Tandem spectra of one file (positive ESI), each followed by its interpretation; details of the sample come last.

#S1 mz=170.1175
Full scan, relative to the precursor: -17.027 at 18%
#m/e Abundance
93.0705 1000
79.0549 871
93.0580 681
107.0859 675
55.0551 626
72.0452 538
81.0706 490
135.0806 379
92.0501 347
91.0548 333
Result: Composition C9H16NO2+; not identified further. RT = 12.1 min Energy setting: 55.
Fragment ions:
- 135.0806: C9H11O+
- 107.0859: C8H11+
- 93.0705: C7H9+
- 93.0580: C6H7N+•
- 92.0501: C6H6N+
- 91.0548: C7H7+
- 81.0706: C6H9+
- 79.0549: C6H7+
- 72.0452: C3H6NO+
- 55.0551: C4H7+

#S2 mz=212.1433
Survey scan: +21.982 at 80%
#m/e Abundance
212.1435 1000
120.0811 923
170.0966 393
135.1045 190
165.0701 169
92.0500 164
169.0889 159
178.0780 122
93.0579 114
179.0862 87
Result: C15H18N+; most likely C15H17N as [M+H]+. No structure assigned. Class: Benzene and substituted derivatives. RT = 11.9 min Energy setting: 55.
Fragment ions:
- 212.1435: C15H18N+ precursor
- 170.0966: C12H12N+
- 169.0889: C12H11N+•
- 135.1045: C9H13N+•
- 120.0811: C8H10N+
- 93.0579: C6H7N+•
- 92.0500: C6H6N+
Possible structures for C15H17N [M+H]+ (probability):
- 0.44 N-phenyl-4-propan-2-ylaniline, CC(C)c1ccc(Nc2ccccc2)cc1
- 0.56 something else

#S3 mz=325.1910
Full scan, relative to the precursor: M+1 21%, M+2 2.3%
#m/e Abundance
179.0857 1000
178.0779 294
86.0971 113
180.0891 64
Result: Composition C20H25N2O2+; not identified further. RT = 12.1 min Energy setting: 55.
Fragment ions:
- 179.0857: C14H11+
- 178.0779: C14H10+•
- 86.0971: C5H12N+

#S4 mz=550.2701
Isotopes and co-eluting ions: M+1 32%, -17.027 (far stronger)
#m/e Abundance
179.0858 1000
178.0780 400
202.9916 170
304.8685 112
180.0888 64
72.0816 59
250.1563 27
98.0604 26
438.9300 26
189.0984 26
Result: Composition C34H36N3O4+; not identified further. This ion alone may not settle the call. RT = 11.6 min Energy setting: 55.
Fragment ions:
- 179.0858: C14H11+
- 178.0780: C14H10+•
- 72.0816: C4H10N+

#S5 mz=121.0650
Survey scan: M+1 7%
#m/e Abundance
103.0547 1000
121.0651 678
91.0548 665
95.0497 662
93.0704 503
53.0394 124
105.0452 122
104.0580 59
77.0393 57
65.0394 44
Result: Composition C8H9O+; not identified further. May be an in-source fragment. RT = 11.9 min Energy setting: 55.
Fragment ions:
- 121.0651: C8H9O+ precursor
- 103.0547: C8H7+
- 95.0497: C6H7O+
- 93.0704: C7H9+
- 91.0548: C7H7+
- 77.0393: C6H5+
- 65.0394: C5H5+
- 53.0394: C4H5+

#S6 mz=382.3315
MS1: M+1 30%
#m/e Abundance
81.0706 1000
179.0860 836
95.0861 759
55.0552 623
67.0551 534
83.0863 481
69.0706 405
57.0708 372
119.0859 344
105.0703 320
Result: Composition C23H44NO3+; not identified further. RT = 11.9 min Energy setting: 55.
Fragment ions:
- 119.0859: C9H11+
- 105.0703: C8H9+
- 95.0861: C7H11+
- 83.0863: C6H11+
- 81.0706: C6H9+
- 69.0706: C5H9+
- 67.0551: C5H7+
- 57.0708: C4H9+
- 55.0552: C4H7+

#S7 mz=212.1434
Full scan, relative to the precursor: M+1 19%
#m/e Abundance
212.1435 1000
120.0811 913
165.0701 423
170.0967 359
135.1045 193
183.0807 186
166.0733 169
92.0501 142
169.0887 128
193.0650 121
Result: C15H18N+; most likely C15H17N as [M+H]+. No structure assigned. RT = 11.7 min Energy setting: 55.
Fragment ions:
- 212.1435: C15H18N+ precursor
- 170.0967: C12H12N+
- 169.0887: C12H11N+•
- 135.1045: C9H13N+•
- 120.0811: C8H10N+
- 92.0501: C6H6N+
Possible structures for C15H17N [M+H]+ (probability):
- 0.44 N-phenyl-4-propan-2-ylaniline, CC(C)c1ccc(Nc2ccccc2)cc1
- 0.56 something else

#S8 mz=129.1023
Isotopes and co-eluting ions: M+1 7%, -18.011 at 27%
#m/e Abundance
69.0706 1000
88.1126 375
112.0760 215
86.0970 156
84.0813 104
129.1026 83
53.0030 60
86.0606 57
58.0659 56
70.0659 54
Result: Composition C6H13N2O+; not identified further. RT = 11.9 min Energy setting: 55.
Fragment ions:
- 129.1026: C6H13N2O+ precursor
- 112.0760: C6H10NO+
- 86.0970: C5H12N+
- 86.0606: C4H8NO+
- 84.0813: C5H10N+
- 70.0659: C4H8N+
- 69.0706: C5H9+
- 58.0659: C3H8N+
- 53.0030: C3HO+
Possible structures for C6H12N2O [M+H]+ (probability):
- 0.34 5-isocyanatopentan-1-amine, NCCCCCN=C=O
- 0.05 piperidine-1-carboxamide, NC(=O)N1CCCCC1
- 0.04 1,3-diazocan-2-one, O=C1NCCCCCN1
- 0.57 something else

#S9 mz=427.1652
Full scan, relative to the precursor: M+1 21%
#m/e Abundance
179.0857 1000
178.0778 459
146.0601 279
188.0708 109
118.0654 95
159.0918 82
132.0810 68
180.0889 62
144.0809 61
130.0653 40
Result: [M+H]+ of C26H22N2O4; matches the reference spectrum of O=C(NC(Cc1c[nH]c2ccccc12)C(=O)O)OCC1c2ccccc2-c2ccccc21. RT = 11.5 min Energy setting: 55.
Fragment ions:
- 188.0708: C11H10NO2+
- 179.0857: C14H11+
- 178.0778: C14H10+•
- 159.0918: C10H11N2+ tryptophan immonium
- 146.0601: C9H8NO+
- 144.0809: C10H10N+
- 132.0810: C9H10N+
- 130.0653: C9H8N+ indolylmethyl (quinolinium)
- 118.0654: C8H8N+

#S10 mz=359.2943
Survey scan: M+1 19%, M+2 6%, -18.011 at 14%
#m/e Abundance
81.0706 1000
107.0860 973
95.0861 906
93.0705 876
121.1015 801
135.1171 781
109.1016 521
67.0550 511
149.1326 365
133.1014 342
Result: Level 4: C24H39O2+. RT = 11.6 min Energy setting: 55.
Fragment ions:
- 149.1326: C11H17+
- 135.1171: C10H15+
- 133.1014: C10H13+
- 121.1015: C9H13+
- 109.1016: C8H13+
- 107.0860: C8H11+
- 95.0861: C7H11+
- 93.0705: C7H9+
- 81.0706: C6H9+
- 67.0550: C5H7+

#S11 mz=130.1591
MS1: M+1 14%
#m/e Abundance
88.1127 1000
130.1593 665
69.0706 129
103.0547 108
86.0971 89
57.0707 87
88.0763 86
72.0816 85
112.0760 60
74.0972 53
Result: Composition C8H20N+; not identified further. Class: Organonitrogen compounds. RT = 11.9 min Energy setting: 55.
Fragment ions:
- 130.1593: C8H20N+ precursor
- 88.1127: C5H14N+
- 86.0971: C5H12N+
- 74.0972: C4H12N+
- 72.0816: C4H10N+
- 69.0706: C5H9+
- 57.0707: C4H9+

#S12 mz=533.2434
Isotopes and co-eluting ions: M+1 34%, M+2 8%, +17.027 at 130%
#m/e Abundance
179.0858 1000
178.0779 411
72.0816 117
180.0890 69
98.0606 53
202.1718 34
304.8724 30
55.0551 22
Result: C34H33N2O4+; most likely C34H32N2O4 as [M+H]+. No structure assigned. RT = 12.1 min Energy setting: 55.
Fragment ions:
- 179.0858: C14H11+
- 178.0779: C14H10+•
- 98.0606: C5H8NO+
- 72.0816: C4H10N+
Possible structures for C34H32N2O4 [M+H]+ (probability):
- 0.23 O=C(NCCCCNC(=O)OCC1c2ccccc2-c2ccccc21)OCC1c2ccccc2-c2ccccc21 (in silico)
- 0.77 something else

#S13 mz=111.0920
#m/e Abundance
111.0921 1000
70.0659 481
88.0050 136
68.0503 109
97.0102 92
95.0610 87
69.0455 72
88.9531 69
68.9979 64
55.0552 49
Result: Composition C6H11N2+; not identified further. RT = 11.9 min Energy setting: 55.
Fragment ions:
- 111.0921: C6H11N2+ precursor
- 95.0610: C5H7N2+
- 70.0659: C4H8N+
- 69.0455: C3H5N2+
- 68.0503: C4H6N+
- 55.0552: C4H7+

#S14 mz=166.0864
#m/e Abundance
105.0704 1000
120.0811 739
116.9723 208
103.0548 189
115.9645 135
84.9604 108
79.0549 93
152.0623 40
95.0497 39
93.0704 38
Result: C9H12NO2+; most likely C9H11NO2 as [M+H]+. No structure assigned. RT = 12.1 min Energy setting: 55.
Fragment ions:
- 120.0811: C8H10N+
- 105.0704: C8H9+
- 103.0548: C8H7+
- 79.0549: C6H7+
Possible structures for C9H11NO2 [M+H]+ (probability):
- 0.18 N-hydroxy-N-(2-phenylethyl)formamide, O=CN(O)CCc1ccccc1
- 0.82 something else

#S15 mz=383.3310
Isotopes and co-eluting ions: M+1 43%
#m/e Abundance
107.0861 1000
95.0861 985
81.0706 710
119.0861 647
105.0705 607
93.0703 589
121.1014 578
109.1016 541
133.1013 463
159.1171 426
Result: Composition C27H43O+; not identified further. Class: Steroids and steroid derivatives. RT = 12.1 min Energy setting: 55.
Fragment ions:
- 159.1171: C12H15+
- 133.1013: C10H13+
- 121.1014: C9H13+
- 119.0861: C9H11+
- 109.1016: C8H13+
- 107.0861: C8H11+
- 105.0705: C8H9+
- 95.0861: C7H11+
- 93.0703: C7H9+
- 81.0706: C6H9+

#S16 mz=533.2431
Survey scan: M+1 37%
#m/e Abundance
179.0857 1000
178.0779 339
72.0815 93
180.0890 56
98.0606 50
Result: Composition C34H33N2O4+; not identified further. RT = 11.9 min Energy setting: 55.
Fragment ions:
- 179.0857: C14H11+
- 178.0779: C14H10+•
- 98.0606: C5H8NO+
- 72.0815: C4H10N+

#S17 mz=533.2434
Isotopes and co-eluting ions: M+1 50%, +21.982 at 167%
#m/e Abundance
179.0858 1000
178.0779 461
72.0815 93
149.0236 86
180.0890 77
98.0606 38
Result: Composition C34H33N2O4+; not identified further. RT = 11.6 min Energy setting: 55.
Fragment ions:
- 179.0858: C14H11+
- 178.0779: C14H10+•
- 149.0236: C8H5O3+
- 72.0815: C4H10N+

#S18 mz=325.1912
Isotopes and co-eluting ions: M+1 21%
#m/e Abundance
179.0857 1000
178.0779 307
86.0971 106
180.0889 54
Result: Composition C20H25N2O2+; not identified further. RT = 11.9 min Energy setting: 55.
Fragment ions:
- 179.0857: C14H11+
- 178.0779: C14H10+•
- 86.0971: C5H12N+

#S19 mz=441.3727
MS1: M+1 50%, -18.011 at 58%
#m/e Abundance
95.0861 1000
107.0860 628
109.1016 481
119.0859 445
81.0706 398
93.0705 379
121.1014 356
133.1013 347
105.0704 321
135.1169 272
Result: C30H49O2+; most likely C30H48O2 as [M+H]+. No structure assigned. RT = 11.7 min Energy setting: 55.
Fragment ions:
- 135.1169: C10H15+
- 133.1013: C10H13+
- 121.1014: C9H13+
- 119.0859: C9H11+
- 109.1016: C8H13+
- 107.0860: C8H11+
- 105.0704: C8H9+
- 95.0861: C7H11+
- 93.0705: C7H9+
- 81.0706: C6H9+
Possible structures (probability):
- 0.28 Soyaspongenol C, CC1(C)C=CC2(C)CCC3(C)C(=CCC4C5(C)CCC(O)C(C)(CO)C5CCC43C)C2C1 as [M+H]+
- 0.08 soyasapogenol B, CC1(C)CC(O)C2(C)CCC3(C)C(=CCC4C5(C)CCC(O)C(C)(CO)C5CCC43C)C2C1 as [M+H-H2O]+
- 0.03 CC1C(=O)CCC2C1(C)CCC1C2(C)CCC2(C)C3CC(C)(CO)CCC3(CO)CCC12C as [M+H-H2O]+
- 0.61 something else

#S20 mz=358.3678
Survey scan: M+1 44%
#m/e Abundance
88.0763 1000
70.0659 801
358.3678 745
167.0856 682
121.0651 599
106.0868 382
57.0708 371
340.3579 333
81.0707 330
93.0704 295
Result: Composition C22H48NO2+; not identified further. RT = 11.7 min Energy setting: 55.
Fragment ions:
- 358.3678: C22H48NO2+ precursor
- 340.3579: C22H46NO+
- 93.0704: C7H9+
- 81.0707: C6H9+
- 57.0708: C4H9+

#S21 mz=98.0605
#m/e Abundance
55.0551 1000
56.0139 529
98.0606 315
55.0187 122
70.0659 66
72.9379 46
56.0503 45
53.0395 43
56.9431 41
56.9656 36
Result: Composition C5H8NO+; not identified further. RT = 11.9 min Energy setting: 55.
Fragment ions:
- 98.0606: C5H8NO+ precursor
- 70.0659: C4H8N+
- 56.0503: C3H6N+
- 56.0139: C2H2NO+
- 55.0551: C4H7+
- 55.0187: C3H3O+
- 53.0395: C4H5+

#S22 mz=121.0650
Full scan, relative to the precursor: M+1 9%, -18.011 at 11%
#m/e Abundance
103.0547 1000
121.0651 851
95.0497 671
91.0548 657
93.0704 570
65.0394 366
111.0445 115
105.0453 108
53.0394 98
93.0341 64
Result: Composition C8H9O+; not identified further. May be an in-source fragment. RT = 11.5 min Energy setting: 55.
Fragment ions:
- 121.0651: C8H9O+ precursor
- 103.0547: C8H7+
- 95.0497: C6H7O+
- 93.0704: C7H9+
- 93.0341: C6H5O+
- 91.0548: C7H7+
- 65.0394: C5H5+
- 53.0394: C4H5+

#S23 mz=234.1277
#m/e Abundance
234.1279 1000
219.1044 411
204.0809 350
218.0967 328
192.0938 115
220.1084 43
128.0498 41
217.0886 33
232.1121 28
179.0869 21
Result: Composition C17H16N+; not identified further. RT = 12.1 min Energy setting: 55.
Fragment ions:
- 234.1279: C17H16N+ precursor
- 219.1044: C16H13N+•
- 218.0967: C16H12N+
- 204.0809: C15H10N+
- 192.0938: C15H12+•
- 179.0869: C14H11+
- 128.0498: C9H6N+

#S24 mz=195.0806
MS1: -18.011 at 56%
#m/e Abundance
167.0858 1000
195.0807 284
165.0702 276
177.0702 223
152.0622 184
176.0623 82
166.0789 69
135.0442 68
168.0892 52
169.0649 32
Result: Composition C14H11O+; not identified further. RT = 12.0 min Energy setting: 55.
Fragment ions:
- 195.0807: C14H11O+ precursor
- 177.0702: C14H9+
- 167.0858: C13H11+
- 165.0702: C13H9+
- 152.0622: C12H8+•

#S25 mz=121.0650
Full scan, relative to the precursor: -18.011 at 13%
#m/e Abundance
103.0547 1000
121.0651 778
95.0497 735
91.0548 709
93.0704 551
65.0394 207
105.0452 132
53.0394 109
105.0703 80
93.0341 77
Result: Composition C8H9O+; not identified further. RT = 11.7 min Energy setting: 55.
Fragment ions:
- 121.0651: C8H9O+ precursor
- 103.0547: C8H7+
- 95.0497: C6H7O+
- 93.0704: C7H9+
- 93.0341: C6H5O+
- 91.0548: C7H7+
- 65.0394: C5H5+
- 53.0394: C4H5+

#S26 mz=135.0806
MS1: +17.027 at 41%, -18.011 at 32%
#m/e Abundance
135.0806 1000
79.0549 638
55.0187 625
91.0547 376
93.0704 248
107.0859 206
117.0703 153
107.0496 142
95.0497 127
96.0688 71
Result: Composition C9H11O+; not identified further. RT = 11.8 min Energy setting: 55.
Fragment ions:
- 135.0806: C9H11O+ precursor
- 117.0703: C9H9+
- 107.0859: C8H11+
- 107.0496: C7H7O+
- 95.0497: C6H7O+
- 93.0704: C7H9+
- 91.0547: C7H7+
- 79.0549: C6H7+
- 55.0187: C3H3O+

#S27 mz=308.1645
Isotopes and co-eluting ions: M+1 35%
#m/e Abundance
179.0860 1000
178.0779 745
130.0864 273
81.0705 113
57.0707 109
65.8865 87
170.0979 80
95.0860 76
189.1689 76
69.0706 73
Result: C20H22NO2+; most likely C20H21NO2 as [M+H]+. No structure assigned. RT = 11.7 min Energy setting: 55.
Fragment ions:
- 179.0860: C14H11+
- 178.0779: C14H10+•
- 170.0979: C12H12N+
- 130.0864: C6H12NO2+
- 95.0860: C7H11+
- 81.0705: C6H9+
- 69.0706: C5H9+
- 57.0707: C4H9+
Possible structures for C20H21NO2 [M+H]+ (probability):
- 0.05 9H-fluoren-9-ylmethyl 2-methylpyrrolidine-1-carboxylate, CC1CCCN1C(=O)OCC1c2ccccc2-c2ccccc21
- 0.05 9H-fluoren-9-ylmethyl piperidine-1-carboxylate, O=C(OCC1c2ccccc2-c2ccccc21)N1CCCCC1
- 0.90 something else

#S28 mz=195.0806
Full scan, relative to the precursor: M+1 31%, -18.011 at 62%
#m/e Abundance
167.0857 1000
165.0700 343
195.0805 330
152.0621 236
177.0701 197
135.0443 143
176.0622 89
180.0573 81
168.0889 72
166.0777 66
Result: Composition C14H11O+; not identified further. RT = 11.7 min Energy setting: 55.
Fragment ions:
- 195.0805: C14H11O+ precursor
- 177.0701: C14H9+
- 167.0857: C13H11+
- 165.0700: C13H9+
- 152.0621: C12H8+•

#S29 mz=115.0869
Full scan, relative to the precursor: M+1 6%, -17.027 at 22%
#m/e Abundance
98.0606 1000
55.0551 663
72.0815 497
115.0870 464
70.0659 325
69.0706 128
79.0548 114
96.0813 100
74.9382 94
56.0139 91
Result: C5H11N2O+; most likely C5H10N2O as [M+H]+. No structure assigned. RT = 11.6 min Energy setting: 55.
Fragment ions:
- 115.0870: C5H11N2O+ precursor
- 98.0606: C5H8NO+
- 72.0815: C4H10N+
- 70.0659: C4H8N+
- 56.0139: C2H2NO+
- 55.0551: C4H7+
Possible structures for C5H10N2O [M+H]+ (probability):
- 0.43 pyrrolidine-1-carboxamide, NC(=O)N1CCCC1
- 0.04 1,3-diazepan-2-one, O=C1NCCCCN1
- 0.53 something else

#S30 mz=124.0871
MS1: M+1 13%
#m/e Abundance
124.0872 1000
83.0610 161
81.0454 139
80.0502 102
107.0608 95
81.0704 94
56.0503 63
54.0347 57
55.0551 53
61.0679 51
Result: Composition C6H10N3+; not identified further. RT = 11.9 min Energy setting: 55.
Fragment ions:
- 124.0872: C6H10N3+ precursor
- 107.0608: C6H7N2+
- 83.0610: C4H7N2+
- 81.0454: C4H5N2+
- 80.0502: C5H6N+
- 56.0503: C3H6N+
- 55.0551: C4H7+
- 54.0347: C3H4N+

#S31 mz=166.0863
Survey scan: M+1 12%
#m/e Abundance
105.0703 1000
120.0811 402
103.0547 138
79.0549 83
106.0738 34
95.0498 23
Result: C9H12NO2+; most likely C9H11NO2 as [M+H]+. No structure assigned. RT = 11.5 min Energy setting: 55.
Fragment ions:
- 120.0811: C8H10N+
- 105.0703: C8H9+
- 103.0547: C8H7+
- 79.0549: C6H7+
Possible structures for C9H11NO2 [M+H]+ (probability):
- 0.19 N-hydroxy-N-(2-phenylethyl)formamide, O=CN(O)CCc1ccccc1
- 0.81 something else

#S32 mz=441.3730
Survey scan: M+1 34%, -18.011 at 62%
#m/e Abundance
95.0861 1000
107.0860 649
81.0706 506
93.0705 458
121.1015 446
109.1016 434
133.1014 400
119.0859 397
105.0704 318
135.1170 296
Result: C30H49O2+; most likely C30H48O2 as [M+H]+. No structure assigned. RT = 11.5 min Energy setting: 55.
Fragment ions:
- 135.1170: C10H15+
- 133.1014: C10H13+
- 121.1015: C9H13+
- 119.0859: C9H11+
- 109.1016: C8H13+
- 107.0860: C8H11+
- 105.0704: C8H9+
- 95.0861: C7H11+
- 93.0705: C7H9+
- 81.0706: C6H9+
Possible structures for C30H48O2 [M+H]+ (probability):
- 0.08 Soyaspongenol C, CC1(C)C=CC2(C)CCC3(C)C(=CCC4C5(C)CCC(O)C(C)(CO)C5CCC43C)C2C1
- 0.08 betulone, C=C(C)C1CCC2(CO)CCC3(C)C(CCC4C5(C)CCC(=O)C(C)(C)C5CCC43C)C12
- 0.06 allobetulone, CC1(C)CCC23CCC4(C)C(CCC5C6(C)CCC(=O)C(C)(C)C6CCC54C)C2C1OC3
- 0.78 something else

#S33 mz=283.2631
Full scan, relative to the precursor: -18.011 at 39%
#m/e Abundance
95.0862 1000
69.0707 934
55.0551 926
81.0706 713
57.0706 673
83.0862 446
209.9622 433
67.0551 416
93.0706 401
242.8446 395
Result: Composition C18H35O2+; not identified further. Class: Fatty Acyls. May be an in-source fragment. RT = 11.8 min Energy setting: 55.
Fragment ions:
- 95.0862: C7H11+
- 93.0706: C7H9+
- 83.0862: C6H11+
- 81.0706: C6H9+
- 69.0707: C5H9+
- 67.0551: C5H7+
- 57.0706: C4H9+
- 55.0551: C4H7+

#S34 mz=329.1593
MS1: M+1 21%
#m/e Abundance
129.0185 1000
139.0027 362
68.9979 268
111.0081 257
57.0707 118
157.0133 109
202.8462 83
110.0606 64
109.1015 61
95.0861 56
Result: Composition C16H25O7+; not identified further. Class: Carboxylic acids and derivatives. RT = 12.2 min Energy setting: 55.
Fragment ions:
- 157.0133: C6H5O5+
- 129.0185: C5H5O4+
- 111.0081: C5H3O3+
- 109.1015: C8H13+
- 95.0861: C7H11+
- 68.9979: C3HO2+
- 57.0707: C4H9+
Possible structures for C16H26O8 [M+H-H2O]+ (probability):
- 0.10 CCCCCCCCOC(=O)CC(O)(CC(=O)OC(C)=O)C(=O)O
- 0.09 CCCCOC(=O)CC(O)(CC(=O)OCCCC)C(=O)OC(C)=O
- 0.09 CCCCOC(=O)CC(O)(CC(=O)OC(C)=O)C(=O)OCCCC
- 0.05 3-acetyloxycarbonyl-3-hydroxy-5-octoxy-5-oxopentanoic acid, CCCCCCCCOC(=O)CC(O)(CC(=O)O)C(=O)OC(C)=O
- 0.05 CCCCC(CC)COC(=O)CC(O)(CC(=O)OC(C)=O)C(=O)O
- 0.62 something else

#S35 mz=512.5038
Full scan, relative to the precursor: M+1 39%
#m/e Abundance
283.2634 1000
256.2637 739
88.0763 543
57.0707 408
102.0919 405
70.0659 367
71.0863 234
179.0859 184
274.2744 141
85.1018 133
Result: Composition C32H66NO3+; not identified further. RT = 11.6 min Energy setting: 55.
Fragment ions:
- 283.2634: C18H35O2+
- 274.2744: C16H36NO2+
- 256.2637: C16H34NO+
- 85.1018: C6H13+
- 71.0863: C5H11+
- 57.0707: C4H9+

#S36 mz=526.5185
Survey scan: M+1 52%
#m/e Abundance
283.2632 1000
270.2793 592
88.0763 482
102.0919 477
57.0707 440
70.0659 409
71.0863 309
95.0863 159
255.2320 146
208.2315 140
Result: Composition C33H68NO3+; not identified further. RT = 12.1 min Energy setting: 55.
Fragment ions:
- 283.2632: C18H35O2+
- 270.2793: C17H36NO+
- 255.2320: C16H31O2+
- 95.0863: C7H11+
- 71.0863: C5H11+
- 57.0707: C4H9+

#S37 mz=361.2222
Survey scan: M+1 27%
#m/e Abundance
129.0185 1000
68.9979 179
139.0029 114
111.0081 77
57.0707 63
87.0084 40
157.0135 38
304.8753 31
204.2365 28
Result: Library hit: Tributyl citrate; C18H32O7; [M+H]+; CCCCOC(=O)CC(O)(CC(=O)OCCCC)C(=O)OCCCC. RT = 12.2 min Energy setting: 55.
Fragment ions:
- 157.0135: C6H5O5+
- 129.0185: C5H5O4+
- 111.0081: C5H3O3+
- 87.0084: C3H3O3+
- 68.9979: C3HO2+
- 57.0707: C4H9+

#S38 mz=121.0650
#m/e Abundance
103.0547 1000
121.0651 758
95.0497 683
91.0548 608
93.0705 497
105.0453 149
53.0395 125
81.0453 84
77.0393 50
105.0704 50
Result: Composition C8H9O+; not identified further. May be an in-source fragment. RT = 12.1 min Energy setting: 55.
Fragment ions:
- 121.0651: C8H9O+ precursor
- 103.0547: C8H7+
- 95.0497: C6H7O+
- 93.0705: C7H9+
- 91.0548: C7H7+
- 77.0393: C6H5+
- 53.0395: C4H5+

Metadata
Species: Bacteroides thetaiotaomicron
Acquired on: Thermo Q-Exactive HF
Time: 24 h
Method: Fmoc-derivatization-LC-HRMS
Strain: ATCC 29148
Material: microbial cells
Treatment: 13C-labelled inulin tracer
Run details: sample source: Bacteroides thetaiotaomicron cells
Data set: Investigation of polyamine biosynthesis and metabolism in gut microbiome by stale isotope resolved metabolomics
